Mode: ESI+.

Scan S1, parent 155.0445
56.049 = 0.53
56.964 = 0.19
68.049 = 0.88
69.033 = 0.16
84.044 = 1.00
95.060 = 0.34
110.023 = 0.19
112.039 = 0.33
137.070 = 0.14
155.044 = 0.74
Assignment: Composition C6H7N2O3+; not identified further. RT 105 s.
Peaks:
56.049 C3H6N+
68.049 C4H6N+
69.033 C4H5O+
84.044 C4H6NO+
110.023 C5H4NO2+
112.039 C5H6NO2+
155.044 precursor

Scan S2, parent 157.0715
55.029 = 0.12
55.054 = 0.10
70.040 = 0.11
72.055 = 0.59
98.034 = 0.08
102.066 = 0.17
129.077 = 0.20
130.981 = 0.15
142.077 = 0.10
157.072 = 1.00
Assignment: Composition C5H9N4O2+; not identified further. Possibly formed in the source. RT 108 s.
Peaks:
55.029 C2H3N2+
98.034 C3H4N3O+
102.066 C3H8N3O+
129.077 C4H9N4O+
157.072 precursor

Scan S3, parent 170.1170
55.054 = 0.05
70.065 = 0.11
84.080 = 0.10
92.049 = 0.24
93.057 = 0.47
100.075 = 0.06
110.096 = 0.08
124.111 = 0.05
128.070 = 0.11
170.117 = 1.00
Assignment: Composition C9H16NO2+; not identified further. RT 108 s.
Peaks:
55.054 C4H7+
70.065 C4H8N+
84.080 C5H10N+
92.049 C6H6N+
93.057 C6H7N+•
100.075 C5H10NO+
110.096 C7H12N+
124.111 C8H14N+
128.070 C6H10NO2+
170.117 precursor

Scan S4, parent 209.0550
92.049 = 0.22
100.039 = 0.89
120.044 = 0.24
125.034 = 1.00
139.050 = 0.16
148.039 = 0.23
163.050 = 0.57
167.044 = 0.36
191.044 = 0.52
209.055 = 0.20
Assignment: Composition C9H9N2O4+; not identified further. RT 105 s.
Peaks:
92.049 C6H6N+
100.039 C4H6NO2+
120.044 C7H6NO+
125.034 C5H5N2O2+
139.050 C6H7N2O2+
148.039 C8H6NO2+
163.050 C8H7N2O2+
167.044 C7H7N2O3+
191.044 C9H7N2O3+
209.055 precursor

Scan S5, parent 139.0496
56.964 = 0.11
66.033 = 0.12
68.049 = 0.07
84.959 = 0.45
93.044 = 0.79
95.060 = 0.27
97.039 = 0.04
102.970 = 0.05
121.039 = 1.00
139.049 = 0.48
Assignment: Urocanic acid, C6H6N2O2, [M+H]+, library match (level 2). SMILES O=C(O)C=Cc1cnc[nH]1 Co-elutes with S4, which gives this ion as a fragment: possibly formed in the source. RT 107 s.
Peaks:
66.033 C4H4N+
68.049 C4H6N+
93.044 C5H5N2+
95.060 C5H7N2+
97.039 C4H5N2O+
121.039 C6H5N2O+
139.049 precursor

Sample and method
Species: Homo sapiens
Mass spectrometer: Orbitrap Fusion Lumos
Extract: cold ethanol protein precipitation
Material: plasma (NIST RM 8231 suite)
Method: C18 HSS T3, positive mode
Group: suite 2 material C
Title: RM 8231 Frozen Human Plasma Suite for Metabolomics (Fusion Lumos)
